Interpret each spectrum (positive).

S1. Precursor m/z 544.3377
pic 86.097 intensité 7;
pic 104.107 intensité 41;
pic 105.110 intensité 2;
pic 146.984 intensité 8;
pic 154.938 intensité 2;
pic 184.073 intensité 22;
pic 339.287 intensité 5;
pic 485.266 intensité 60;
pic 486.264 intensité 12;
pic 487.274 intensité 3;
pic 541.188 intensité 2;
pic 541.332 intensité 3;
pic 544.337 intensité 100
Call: C26H52NNaO7P+; most likely C26H52NO7P as [M+Na]+. No structure assigned. Likely class: Glycerophospholipids. Elutes at 7.7 min.
Assigned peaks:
- 86.097: C5H12N+
- 104.107: C5H14NO+
- 146.984: C4H4O4P+
- 339.287: C19H40NaO3+
- 485.266: C23H43NaO7P+
- 544.337: precursor

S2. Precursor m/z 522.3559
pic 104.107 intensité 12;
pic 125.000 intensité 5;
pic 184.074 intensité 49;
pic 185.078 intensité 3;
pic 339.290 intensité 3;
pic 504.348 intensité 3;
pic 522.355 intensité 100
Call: Level 3: LPC 18:1 | C26H52NO7P | [M+H]+. Elutes at 7.8 min.
Assigned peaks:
- 104.107: C5H14NO+
- 125.000: C2H6O4P+
- 184.074: C5H15NO4P+
- 339.290: C21H39O3+
- 504.348: C26H51NO6P+
- 522.355: precursor

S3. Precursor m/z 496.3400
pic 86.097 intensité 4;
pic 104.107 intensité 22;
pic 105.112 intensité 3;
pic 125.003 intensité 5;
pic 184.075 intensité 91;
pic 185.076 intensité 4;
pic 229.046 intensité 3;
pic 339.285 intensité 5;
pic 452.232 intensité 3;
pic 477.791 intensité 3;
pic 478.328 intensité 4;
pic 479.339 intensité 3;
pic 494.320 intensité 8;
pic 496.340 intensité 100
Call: Fragments are those of a lysophosphatidylcholine. Mass fits LPC 16:0, C24H50NO7P, as [M+H]+. Elutes at 7.8 min.
Assigned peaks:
- 86.097: C5H12N+
- 104.107: C5H14NO+
- 496.340: precursor

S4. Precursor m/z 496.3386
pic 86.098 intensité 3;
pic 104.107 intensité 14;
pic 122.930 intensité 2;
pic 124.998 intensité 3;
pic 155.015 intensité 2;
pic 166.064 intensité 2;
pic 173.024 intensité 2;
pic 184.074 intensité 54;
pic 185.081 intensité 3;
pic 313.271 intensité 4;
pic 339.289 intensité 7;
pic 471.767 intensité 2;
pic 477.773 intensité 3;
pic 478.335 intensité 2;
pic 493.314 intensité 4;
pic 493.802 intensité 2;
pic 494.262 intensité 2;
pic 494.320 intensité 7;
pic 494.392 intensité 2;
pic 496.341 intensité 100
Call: Fragments are those of a lysophosphatidylcholine. Mass fits LPC 16:0, C24H50NO7P, as [M+H]+. Elutes at 7.8 min.
Assigned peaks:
- 104.107: C5H14NO+
- 184.074: C5H15NO4P+
- 185.081: C9H13O4+
- 339.289: C21H39O3+
- 496.341: precursor

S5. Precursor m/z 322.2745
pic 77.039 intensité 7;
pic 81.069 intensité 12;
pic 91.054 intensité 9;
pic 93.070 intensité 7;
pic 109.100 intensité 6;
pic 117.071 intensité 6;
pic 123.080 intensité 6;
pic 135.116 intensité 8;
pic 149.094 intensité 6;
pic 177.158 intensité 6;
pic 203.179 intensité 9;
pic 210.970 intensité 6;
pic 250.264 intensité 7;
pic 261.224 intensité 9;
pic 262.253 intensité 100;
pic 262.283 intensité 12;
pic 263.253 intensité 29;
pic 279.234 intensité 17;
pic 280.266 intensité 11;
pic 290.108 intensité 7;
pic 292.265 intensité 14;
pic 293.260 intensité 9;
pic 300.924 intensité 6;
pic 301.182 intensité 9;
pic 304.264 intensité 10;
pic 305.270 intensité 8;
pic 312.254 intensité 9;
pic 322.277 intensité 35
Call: The ion is C20H36NO2+. Elutes at 7.8 min.
Assigned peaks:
- 77.039: C6H5+
- 81.069: C6H9+
- 91.054: C7H7+
- 93.070: C7H9+
- 117.071: C9H9+
- 123.080: C8H11O+
- 262.253: C18H32N+
- 279.234: C18H31O2+
- 292.265: C19H34NO+
- 304.264: C20H34NO+
- 322.277: precursor

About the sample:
Species: Mus musculus
Mass spectrometer: maXis
Preparation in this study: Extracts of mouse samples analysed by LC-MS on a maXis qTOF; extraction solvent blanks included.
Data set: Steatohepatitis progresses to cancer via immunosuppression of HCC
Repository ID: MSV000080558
